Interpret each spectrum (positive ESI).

{"spectrum_id": 1, "selected_ion_mz": 194.1176, "precursor_charge": "1+", "peak_mz": [91.054,107.049,134.096,135.044,135.104,148.112,176.071,176.107,194.117], "i": [94,20,27,284,21,41,34,188,1000], "ann": ["C7H7+","C7H7O+ (loss of C4H9NO)","C9H12N+ (loss of C2H4O2)","C8H7O2+ (loss of C3H9N)","","C10H14N+ (loss of CH2O2)","","C11H14NO+ (loss of H2O)","C11H16NO2+ precursor"]}
C11H16NO2+; most likely C11H15NO2 as [M+H]+. No structure assigned. RT 0.8 min.
Ranked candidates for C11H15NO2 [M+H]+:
- 2-phenyl-2-(propylamino)acetic acid, CCCNC(C(=O)O)c1ccccc1: 13%
- 2-phenyl-2-(trimethylazaniumyl)acetate, C[N+](C)(C)C(C(=O)[O-])c1ccccc1: 7%
- something else: 80%

{"spectrum_id": 2, "selected_ion_mz": 194.1175, "precursor_charge": "1+", "peak_mz": [91.054,107.049,135.044,148.112,176.071,176.107,194.117], "i": [32,25,344,41,20,163,1000], "ann": ["C7H7+","C7H7O+ (loss of C4H9NO)","C8H7O2+ (loss of C3H9N)","C10H14N+ (loss of CH2O2)","","C11H14NO+ (loss of H2O)","C11H16NO2+ precursor"]}
C11H16NO2+; most likely C11H15NO2 as [M+H]+. No structure assigned. RT 0.8 min.
Ranked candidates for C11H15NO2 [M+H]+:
- 2-phenyl-2-(propylamino)acetic acid, CCCNC(C(=O)O)c1ccccc1: 14%
- 2-phenyl-2-(trimethylazaniumyl)acetate, C[N+](C)(C)C(C(=O)[O-])c1ccccc1: 7%
- something else: 79%

{"spectrum_id": 3, "selected_ion_mz": 261.1447, "precursor_charge": "1+", "peak_mz": [84.045,86.097,130.050,132.102,142.050,169.086,198.113,244.118,261.145], "i": [360,1000,199,668,39,39,183,178,164], "ann": ["C4H6NO+","C5H12N+","C5H8NO3+","C6H14NO2+","C6H8NO3+","C9H13O3+ (loss of C2H8N2O2)","C10H16NO3+ (loss of CH5NO2)","C11H18NO5+ (loss of NH3)","C11H21N2O5+ precursor"]}
Putatively gamma-Glutamylleucine (C11H20N2O5, [M+H]+): CC(C)CC(N=C(O)CCC(N)C(=O)O)C(=O)O Isomers are not excluded. RT 1.2 min.

{"spectrum_id": 4, "selected_ion_mz": 194.1177, "precursor_charge": "1+", "peak_mz": [107.049,135.044,176.107,194.118], "i": [31,533,28,1000], "ann": ["C7H7O+ (loss of C4H9NO)","C8H7O2+ (loss of C3H9N)","C11H14NO+ (loss of H2O)","C11H16NO2+ precursor"]}
Composition C11H16NO2+; not identified further. RT 1.3 min.

{"spectrum_id": 5, "selected_ion_mz": 194.1173, "precursor_charge": "1+", "peak_mz": [107.049,135.044,148.075,148.112,166.123,176.071,194.117], "i": [36,481,27,24,30,37,1000], "ann": ["C7H7O+ (loss of C4H9NO)","C8H7O2+ (loss of C3H9N)","C9H10NO+ (loss of C2H6O)","C10H14N+ (loss of CH2O2)","C10H16NO+ (loss of CO)","","C11H16NO2+ precursor"]}
Composition C11H16NO2+; not identified further. RT 1.6 min.

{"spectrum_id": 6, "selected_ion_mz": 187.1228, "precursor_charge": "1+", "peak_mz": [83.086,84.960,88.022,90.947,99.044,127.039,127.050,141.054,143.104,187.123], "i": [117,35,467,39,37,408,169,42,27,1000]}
Unknown. RT 1.7 min.

{"spectrum_id": 7, "selected_ion_mz": 194.1174, "precursor_charge": "1+", "peak_mz": [107.049,135.044,148.112,166.123,176.107,194.117], "i": [38,376,33,151,26,1000], "ann": ["C7H7O+ (loss of C4H9NO)","C8H7O2+ (loss of C3H9N)","C10H14N+ (loss of CH2O2)","C10H16NO+ (loss of CO)","C11H14NO+ (loss of H2O)","C11H16NO2+ precursor"]}
Composition C11H16NO2+; not identified further. RT 1.9 min.
Ranked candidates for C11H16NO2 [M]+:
- (4-carboxyphenyl)methyl-trimethylazanium, C[N+](C)(C)Cc1ccc(C(=O)O)cc1: 30%
- something else: 70%

{"spectrum_id": 8, "selected_ion_mz": 194.1173, "precursor_charge": "1+", "peak_mz": [107.049,123.117,135.044,149.096,176.069,194.117], "i": [38,61,484,15,19,1000], "ann": ["C7H7O+ (loss of C4H9NO)","C9H15+ (loss of C2HNO2)","C8H7O2+ (loss of C3H9N)","","","C11H16NO2+ precursor"]}
Composition C11H16NO2+; not identified further. RT 2.2 min.

{"spectrum_id": 9, "selected_ion_mz": 194.1174, "precursor_charge": "1+", "peak_mz": [107.049,135.044,176.107,194.117], "i": [38,432,21,1000], "ann": ["C7H7O+ (loss of C4H9NO)","C8H7O2+ (loss of C3H9N)","C11H14NO+ (loss of H2O)","C11H16NO2+ precursor"]}
Composition C11H16NO2+; not identified further. RT 2.3 min.

{"spectrum_id": 10, "selected_ion_mz": 234.1854, "precursor_charge": "1+", "peak_mz": [160.112,216.175,234.185], "i": [184,1000,465], "ann": ["C11H14N+ (loss of C4H10O)","C15H22N+ (loss of H2O)","C15H24NO+ precursor"]}
C15H24NO+; most likely C15H23NO as [M+H]+. No structure assigned. RT 2.4 min.
Ranked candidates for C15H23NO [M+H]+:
- Cananodine, Cc1ccc2c(n1)CC(C(C)(C)O)CCC2C: 10%
- something else: 90%

{"spectrum_id": 11, "selected_ion_mz": 194.1174, "precursor_charge": "1+", "peak_mz": [107.049,135.044,152.107,176.107,194.117], "i": [37,500,29,35,1000], "ann": ["C7H7O+ (loss of C4H9NO)","C8H7O2+ (loss of C3H9N)","C9H14NO+ (loss of C2H2O)","C11H14NO+ (loss of H2O)","C11H16NO2+ precursor"]}
Composition C11H16NO2+; not identified further. RT 2.4 min.

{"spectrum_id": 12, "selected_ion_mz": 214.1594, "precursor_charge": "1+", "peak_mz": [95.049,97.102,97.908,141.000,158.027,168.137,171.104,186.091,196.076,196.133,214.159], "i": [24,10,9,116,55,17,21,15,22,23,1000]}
Unknown. RT 2.7 min.

{"spectrum_id": 13, "selected_ion_mz": 194.1175, "precursor_charge": "1+", "peak_mz": [107.049,135.044,194.117], "i": [48,557,1000], "ann": ["C7H7O+ (loss of C4H9NO)","C8H7O2+ (loss of C3H9N)","C11H16NO2+ precursor"]}
Composition C11H16NO2+; not identified further. RT 3.0 min.

{"spectrum_id": 14, "selected_ion_mz": 251.1641, "precursor_charge": "1+", "peak_mz": [105.070,107.086,119.086,121.102,131.086,133.101,135.117,145.101,149.096,159.117,163.111,173.133,177.127,187.148,191.107,191.143,205.124,205.159,215.143,233.118,233.154,251.164], "i": [109,161,117,177,109,105,171,222,140,170,101,130,103,205,171,777,176,599,333,130,1000,730], "ann": ["C8H9+","C8H11+","C9H11+","C9H13+","C10H11+","C10H13+","C10H15+","C11H13+","C10H13O+","C12H15+ (loss of C3H8O3)","C11H15O+ (loss of C4H8O2)","C13H17+ (loss of C2H6O3)","C12H17O+ (loss of C3H6O2)","C14H19+ (loss of CH2O2 + H2O)","C12H15O2+ (loss of C3H8O)","C13H19O+ (loss of C2H4O2)","C13H17O2+ (loss of C2H6O)","C14H21O+ (loss of CH2O2)","C15H19O+ (loss of 2 H2O)","","C15H21O2+ (loss of H2O)","C15H23O3+ precursor"]}
C15H23O3+; most likely C15H22O3 as [M+H]+. No structure assigned. RT 3.2 min.

{"spectrum_id": 15, "selected_ion_mz": 333.2062, "precursor_charge": "1+", "peak_mz": [81.070,95.085,107.086,119.085,121.101,133.101,135.080,145.101,147.117,163.112,175.112,213.128,227.143,241.158,241.195,269.190,287.167,287.200,297.185,315.159,315.195,333.206], "i": [59,83,102,60,95,59,93,107,102,106,131,149,201,96,157,564,89,436,61,139,1000,524], "ann": ["C6H9+","C7H11+","C8H11+","C9H11+","C9H13+","C10H13+","C9H11O+","C11H13+","C11H15+","C11H15O+","C12H15O+","C15H17O+","C16H19O+","C17H21O+ (loss of C3H8O3)","C18H25+ (loss of C2H4O4)","C19H25O+ (loss of CH2O2 + H2O)","","C19H27O2+ (loss of CH2O2)","C20H25O2+ (loss of 2 H2O)","","C20H27O3+ (loss of H2O)","C20H29O4+ precursor"]}
Composition C20H29O4+; not identified further. RT 3.8 min.

{"spectrum_id": 16, "selected_ion_mz": 297.2898, "precursor_charge": "1+", "peak_mz": [83.086,107.085,109.101,111.080,149.133,167.143,195.149,232.929,238.217,279.207,297.290], "i": [45,32,55,37,32,284,151,31,1000,57,655], "ann": ["C6H11+","","C8H13+","","","C11H19O+","","","C15H28NO+ (loss of C3H9N)","","C18H37N2O+ precursor"]}
Composition C18H37N2O+; not identified further. RT 3.8 min.

{"spectrum_id": 17, "selected_ion_mz": 249.1482, "precursor_charge": "1+", "peak_mz": [93.069,95.085,105.070,107.086,119.085,133.101,145.101,147.116,149.079,159.117,161.096,161.132,175.111,175.148,185.132,189.091,191.143,203.143,221.154,231.100,231.137,249.148], "i": [33,71,70,66,109,91,69,38,29,43,72,80,138,116,72,41,125,259,158,42,235,1000], "ann": ["C7H9+","C7H11+","C8H9+","C8H11+","C9H11+","C10H13+","C11H13+","C11H15+","","C12H15+ (loss of C3H6O3)","C11H13O+ (loss of C4H8O2)","C12H17+ (loss of C3H4O3)","C12H15O+ (loss of C3H6O2)","C13H19+ (loss of C2H2O3)","C14H17+ (loss of CH2O2 + H2O)","C12H13O2+ (loss of C3H8O)","C13H19O+ (loss of C2H2O2)","C14H19O+ (loss of CH2O2)","C14H21O2+ (loss of CO)","","C15H19O2+ (loss of H2O)","C15H21O3+ precursor"]}
C15H21O3+; most likely C15H20O3 as [M+H]+. No structure assigned. RT 3.9 min.

{"spectrum_id": 18, "selected_ion_mz": 317.2115, "precursor_charge": "1+", "peak_mz": [105.070,107.085,109.101,121.101,131.086,147.117,157.101,159.117,161.096,171.117,173.132,183.118,197.132,203.107,211.149,253.195,271.170,271.206,281.190,299.163,299.201,317.211], "i": [87,83,81,93,160,81,133,69,65,164,67,77,70,1000,89,320,83,120,70,85,352,697], "ann": ["C8H9+","C8H11+","C8H13+","C9H13+","C10H11+","C11H15+","C12H13+","C12H15+","C11H13O+","C13H15+","C13H17+","C14H15+","C15H17+","C13H15O2+","C16H19+","C19H25+ (loss of CH2O2 + H2O)","C18H23O2+ (loss of C2H6O)","C19H27O+ (loss of CH2O2)","C20H25O+ (loss of 2 H2O)","","C20H27O2+ (loss of H2O)","C20H29O3+ precursor"]}
C20H29O3+; most likely C20H28O3 as [M+H]+. No structure assigned. RT 4.0 min.
Ranked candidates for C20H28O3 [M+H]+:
- CC(C)(O)c1ccc2c(c1)CCC1C(C)(C(=O)O)CCCC21C: 23%
- 15,18-Dihydroxyabieta-8,11,13-trien-7-one, CC(C)(O)c1ccc2c(c1)C(=O)CC1C(C)(CO)CCCC21C: 14%
- something else: 63%

{"spectrum_id": 19, "selected_ion_mz": 331.1895, "precursor_charge": "1+", "peak_mz": [81.070,85.065,93.070,95.085,119.085,135.081,161.096,163.076,173.096,187.148,225.127,243.175,253.157,267.174,271.133,271.169,285.185,295.166,313.146,313.180,313.215,331.189], "i": [54,55,65,65,86,54,172,201,53,57,89,72,58,341,52,75,359,74,72,336,77,1000], "ann": ["C6H9+","C5H9O+","C7H9+","C7H11+","C9H11+","C9H11O+","C11H13O+","C10H11O2+","C12H13O+","C14H19+","C16H17O+","C17H23O+ (loss of C3H4O3)","C18H21O+ (loss of C2H6O3)","C19H23O+ (loss of CH2O2 + H2O)","C17H19O3+ (loss of C3H8O)","C18H23O2+ (loss of C2H4O2)","C19H25O2+ (loss of CH2O2)","","","C20H25O3+ (loss of H2O)","","C20H27O4+ precursor"]}
C20H27O4+; most likely C20H26O4 as [M+H]+. No structure assigned. RT 4.1 min.

{"spectrum_id": 20, "selected_ion_mz": 335.2210, "precursor_charge": "1+", "peak_mz": [95.049,95.086,107.085,109.101,119.086,121.101,133.101,147.117,175.148,185.132,193.159,203.143,221.154,271.205,317.175,317.210,335.220], "i": [39,46,39,36,137,53,65,49,632,30,34,44,1000,31,32,109,120], "ann": ["","C7H11+","C8H11+","C8H13+","C9H11+","C9H13+","C10H13+","C11H15+","C13H19+","C14H17+","C13H21O+","C14H19O+","C14H21O2+","C19H27O+ (loss of CH2O2 + H2O)","","C20H29O3+ (loss of H2O)","C20H31O4+ precursor"]}
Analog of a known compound (CC(C(=O)O)=C1CCC2(C)CCC(O)C(C)C2C1=O); mass difference +68.0626, +C5H8. Ion C20H31O4+, neutral C20H30O4. The scaffold is a hypothesis. RT 4.2 min.

{"spectrum_id": 21, "selected_ion_mz": 315.1956, "precursor_charge": "1+", "peak_mz": [109.101,133.101,147.080,161.096,163.112,187.112,269.190,297.147,297.184,315.195], "i": [59,60,1000,50,162,65,183,102,65,474], "ann": ["C8H13+","C10H13+","C10H11O+","C11H13O+","C11H15O+","C13H15O+","C19H25O+ (loss of CH2O2)","","C20H25O2+ (loss of H2O)","C20H27O3+ precursor"]}
Composition C20H27O3+; not identified further. RT 4.2 min.

{"spectrum_id": 22, "selected_ion_mz": 333.2055, "precursor_charge": "1+", "peak_mz": [81.070,95.086,107.085,109.101,119.086,131.085,133.101,145.101,147.080,175.111,185.132,211.148,241.195,251.180,269.189,273.185,277.144,287.200,297.185,315.162,315.196,333.205], "i": [47,86,87,91,45,48,94,47,51,44,92,46,135,106,428,88,109,351,112,57,1000,774], "ann": ["C6H9+","C7H11+","C8H11+","C8H13+","C9H11+","C10H11+","C10H13+","C11H13+","C10H11O+","C12H15O+","C14H17+","C16H19+","C18H25+ (loss of C2H4O4)","C19H23+ (loss of CH6O4)","C19H25O+ (loss of CH2O2 + H2O)","C18H25O2+ (loss of C2H4O2)","C16H21O4+ (loss of C4H8)","C19H27O2+ (loss of CH2O2)","C20H25O2+ (loss of 2 H2O)","","C20H27O3+ (loss of H2O)","C20H29O4+ precursor"]}
Best ion formula, uncertain: C20H29O4+. RT 4.2 min.

{"spectrum_id": 23, "selected_ion_mz": 279.2319, "precursor_charge": "1+", "peak_mz": [79.054,81.070,83.086,93.070,95.086,97.065,97.101,105.070,107.086,109.101,119.086,121.101,123.117,133.101,135.117,145.101,147.117,161.133,219.057,243.210,261.221,279.230], "i": [122,1000,105,123,998,86,129,93,162,537,101,253,234,131,187,88,131,177,237,110,208,311], "ann": ["C6H7+","C6H9+","C6H11+","C7H9+","C7H11+","C6H9O+","C7H13+","C8H9+","C8H11+","C8H13+","C9H11+","C9H13+","C9H15+","C10H13+","C10H15+","C11H13+","C11H15+","C12H17+","","C18H27+ (loss of 2 H2O)","C18H29O+ (loss of H2O)","C18H31O2+ precursor"]}
Composition C18H31O2+; not identified further. Class: Fatty Acyls. RT 4.2 min.

{"spectrum_id": 24, "selected_ion_mz": 333.2056, "precursor_charge": "1+", "peak_mz": [81.070,95.085,105.070,107.085,109.101,119.085,121.101,123.117,133.101,145.100,147.117,159.117,171.117,213.127,251.179,255.174,269.190,273.184,287.200,297.185,315.196,333.206], "i": [75,145,67,175,63,77,80,77,142,113,76,77,78,61,130,221,802,64,193,312,471,1000], "ann": ["C6H9+","C7H11+","C8H9+","C8H11+","C8H13+","C9H11+","C9H13+","C9H15+","C10H13+","C11H13+","C11H15+","C12H15+","C13H15+","C15H17O+","","C18H23O+ (loss of C2H6O3)","C19H25O+ (loss of CH2O2 + H2O)","C18H25O2+ (loss of C2H4O2)","C19H27O2+ (loss of CH2O2)","C20H25O2+ (loss of 2 H2O)","C20H27O3+ (loss of H2O)","C20H29O4+ precursor"]}
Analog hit: 12,15-dihydroxy-7-methyl-8-oxabicyclo[11.3.0]hexadeca-2,10-dien-9-one | CC1CCCC=CC2CC(O)CC2C(O)C=CC(=O)O1 | [M+H-H2O]+ | delta +70.0419 | +C4H6O. Ion formula C20H29O4+. The link is tentative. RT 4.4 min.

{"spectrum_id": 25, "selected_ion_mz": 317.2112, "precursor_charge": "1+", "peak_mz": [95.086,145.101,147.117,149.096,161.096,165.127,171.116,173.132,187.148,189.164,201.127,203.143,211.148,213.127,215.143,233.154,253.195,257.153,257.190,271.205,299.199,317.211], "i": [176,161,131,152,135,154,122,279,175,155,132,156,183,142,201,300,183,169,241,252,577,1000], "ann": ["C7H11+","C11H13+","C11H15+","C10H13O+","C11H13O+","C11H17O+","C13H15+","C13H17+","C14H19+","C14H21+","C14H17O+","C14H19O+","C16H19+","C15H17O+","C15H19O+","C15H21O2+ (loss of C5H8O)","C19H25+ (loss of CH2O2 + H2O)","C17H21O2+ (loss of C3H8O)","C18H25O+ (loss of C2H4O2)","C19H27O+ (loss of CH2O2)","C20H27O2+ (loss of H2O)","C20H29O3+ precursor"]}
Composition C20H29O3+; not identified further. RT 4.4 min.

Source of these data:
Organisms in the study include: Pseudomonas, Bacillus, Melon
Acquired on: Q Exactive
Material: soil
Treatment: uninoculated control
Data set: bacterized plants
Tags: Bacterized plants
